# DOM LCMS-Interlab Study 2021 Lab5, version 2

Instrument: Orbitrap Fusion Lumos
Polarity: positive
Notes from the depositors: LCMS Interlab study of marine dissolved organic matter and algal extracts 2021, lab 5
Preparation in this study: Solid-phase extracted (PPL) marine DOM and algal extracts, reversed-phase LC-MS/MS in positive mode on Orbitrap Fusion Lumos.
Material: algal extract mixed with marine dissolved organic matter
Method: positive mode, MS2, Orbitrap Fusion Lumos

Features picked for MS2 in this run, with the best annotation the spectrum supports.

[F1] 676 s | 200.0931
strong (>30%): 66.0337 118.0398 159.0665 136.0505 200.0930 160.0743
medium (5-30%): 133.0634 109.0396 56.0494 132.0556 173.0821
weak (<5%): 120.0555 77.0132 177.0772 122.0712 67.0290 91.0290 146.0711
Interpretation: Peaks explained: 159.0665 C8H7N4+, 118.0398 C6H4N3+, 66.0337 C4H4N+, 56.0494 C3H6N+. Composition C10H10N5+; not identified further. Confidence 1.00.

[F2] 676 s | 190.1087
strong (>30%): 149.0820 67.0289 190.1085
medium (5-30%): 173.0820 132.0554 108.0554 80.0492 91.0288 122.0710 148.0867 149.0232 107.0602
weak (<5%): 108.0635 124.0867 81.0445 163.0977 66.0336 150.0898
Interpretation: Composition C9H12N5+; not identified further. Confidence 0.99.

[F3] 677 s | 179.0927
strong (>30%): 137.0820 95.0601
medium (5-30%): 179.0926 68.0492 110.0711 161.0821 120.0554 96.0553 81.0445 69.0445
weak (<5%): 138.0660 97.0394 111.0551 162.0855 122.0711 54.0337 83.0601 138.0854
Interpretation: Composition C8H11N4O+; not identified further. Confidence 1.00.

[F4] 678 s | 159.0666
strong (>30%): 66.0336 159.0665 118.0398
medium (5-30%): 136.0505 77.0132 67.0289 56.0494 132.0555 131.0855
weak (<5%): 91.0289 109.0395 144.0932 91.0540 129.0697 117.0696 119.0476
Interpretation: Main product ions: 132.0555 C7H6N3+, 118.0398 C6H4N3+, 91.0289 C5H3N2+, 77.0132 C4HN2+, 67.0289 C3H3N2+, 66.0336 C4H4N+. Composition C8H7N4+; not identified further. Confidence 0.94.

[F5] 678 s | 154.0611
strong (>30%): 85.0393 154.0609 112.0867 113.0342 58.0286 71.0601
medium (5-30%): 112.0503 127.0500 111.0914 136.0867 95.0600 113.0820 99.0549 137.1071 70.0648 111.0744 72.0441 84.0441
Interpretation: Composition C6H8N3O2+; not identified further. Confidence 0.98.

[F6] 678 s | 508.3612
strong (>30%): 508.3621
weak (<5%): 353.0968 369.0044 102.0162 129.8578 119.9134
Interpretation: Unassigned.

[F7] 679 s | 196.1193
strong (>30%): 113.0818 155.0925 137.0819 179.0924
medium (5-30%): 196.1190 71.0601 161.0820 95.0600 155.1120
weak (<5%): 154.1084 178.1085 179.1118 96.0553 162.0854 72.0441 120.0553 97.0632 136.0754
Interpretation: Composition C8H14N5O+; not identified further. Confidence 0.99.

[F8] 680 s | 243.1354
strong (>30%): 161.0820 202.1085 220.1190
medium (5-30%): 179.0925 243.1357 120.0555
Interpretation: Composition C12H15N6+; not identified further. This ion alone may not settle the call. Confidence 0.98.

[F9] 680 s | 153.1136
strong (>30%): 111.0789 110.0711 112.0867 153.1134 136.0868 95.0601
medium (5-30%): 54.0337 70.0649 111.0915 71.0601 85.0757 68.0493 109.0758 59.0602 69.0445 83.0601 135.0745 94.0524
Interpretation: Composition C7H13N4+; not identified further. Confidence 1.00.

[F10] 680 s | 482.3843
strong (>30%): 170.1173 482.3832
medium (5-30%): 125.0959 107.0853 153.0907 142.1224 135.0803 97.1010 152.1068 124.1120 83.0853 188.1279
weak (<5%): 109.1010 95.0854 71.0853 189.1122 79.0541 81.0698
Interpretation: Composition C28H52NO5+; not identified further. This ion alone may not settle the call. Confidence 0.93.

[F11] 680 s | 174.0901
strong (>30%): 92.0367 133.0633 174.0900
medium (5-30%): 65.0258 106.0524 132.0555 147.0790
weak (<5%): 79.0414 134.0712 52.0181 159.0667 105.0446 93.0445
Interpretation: No annotation.

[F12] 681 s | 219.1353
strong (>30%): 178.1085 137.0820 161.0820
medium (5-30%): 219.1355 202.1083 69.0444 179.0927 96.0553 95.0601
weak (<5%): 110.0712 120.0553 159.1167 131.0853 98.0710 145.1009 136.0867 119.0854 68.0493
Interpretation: Assigned ions: 178.1085 C8H12N5+, 161.0820 C8H9N4+, 137.0820 C6H9N4+. Composition C10H15N6+; not identified further. Confidence 1.00.

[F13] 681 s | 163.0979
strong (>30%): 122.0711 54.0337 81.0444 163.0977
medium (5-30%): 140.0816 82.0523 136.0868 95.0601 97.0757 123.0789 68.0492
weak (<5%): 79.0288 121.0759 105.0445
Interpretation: Composition C8H11N4+; not identified further. Confidence 1.00.

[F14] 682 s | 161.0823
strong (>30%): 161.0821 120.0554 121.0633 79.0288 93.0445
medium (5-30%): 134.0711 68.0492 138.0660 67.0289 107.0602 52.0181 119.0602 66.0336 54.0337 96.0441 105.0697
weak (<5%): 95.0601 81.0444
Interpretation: Peaks explained: 120.0554 C6H6N3+, 93.0445 C5H5N2+, 79.0288 C4H3N2+. Composition C8H9N4+; not identified further. Confidence 1.00.

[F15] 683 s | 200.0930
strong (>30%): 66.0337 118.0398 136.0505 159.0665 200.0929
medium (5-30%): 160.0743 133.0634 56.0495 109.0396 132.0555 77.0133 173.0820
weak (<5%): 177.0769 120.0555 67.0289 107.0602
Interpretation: Composition C10H10N5+; not identified further. Confidence 1.00.

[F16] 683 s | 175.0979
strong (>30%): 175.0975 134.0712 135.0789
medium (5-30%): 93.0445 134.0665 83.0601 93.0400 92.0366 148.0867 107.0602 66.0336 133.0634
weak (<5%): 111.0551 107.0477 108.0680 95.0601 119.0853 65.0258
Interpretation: Peaks explained: 148.0867 C8H10N3+, 134.0712 C7H8N3+, 107.0602 C6H7N2+, 93.0445 C5H5N2+, 83.0601 C4H7N2+, 66.0336 C4H4N+. Composition C9H11N4+; not identified further. Confidence 0.99.

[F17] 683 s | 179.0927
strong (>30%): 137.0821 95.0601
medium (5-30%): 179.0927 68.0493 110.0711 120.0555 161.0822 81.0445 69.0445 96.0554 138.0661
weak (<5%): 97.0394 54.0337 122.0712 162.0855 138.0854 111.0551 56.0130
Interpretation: Composition C8H11N4O+; not identified further. Confidence 1.00.

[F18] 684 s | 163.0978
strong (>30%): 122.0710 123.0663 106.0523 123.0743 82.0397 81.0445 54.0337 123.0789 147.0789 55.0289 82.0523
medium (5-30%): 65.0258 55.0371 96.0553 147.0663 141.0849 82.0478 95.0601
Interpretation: Composition C8H11N4+; not identified further. Confidence 0.96.

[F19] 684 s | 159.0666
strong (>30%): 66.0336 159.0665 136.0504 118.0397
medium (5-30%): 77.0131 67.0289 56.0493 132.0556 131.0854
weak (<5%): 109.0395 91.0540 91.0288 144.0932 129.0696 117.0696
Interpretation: Fragments: 118.0397 C6H4N3+, 66.0336 C4H4N+. Composition C8H7N4+; not identified further. Confidence 0.94.

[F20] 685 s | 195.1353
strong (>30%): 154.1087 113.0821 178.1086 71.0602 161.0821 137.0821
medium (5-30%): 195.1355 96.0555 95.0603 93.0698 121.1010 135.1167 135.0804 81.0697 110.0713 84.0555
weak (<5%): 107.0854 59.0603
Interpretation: Assigned ions: 178.1086 C8H12N5+, 154.1087 C6H12N5+, 137.0821 C6H9N4+, 113.0821 C4H9N4+, 96.0555 C4H6N3+, 71.0602 C3H7N2+. Composition C8H15N6+; not identified further. Confidence 0.99.
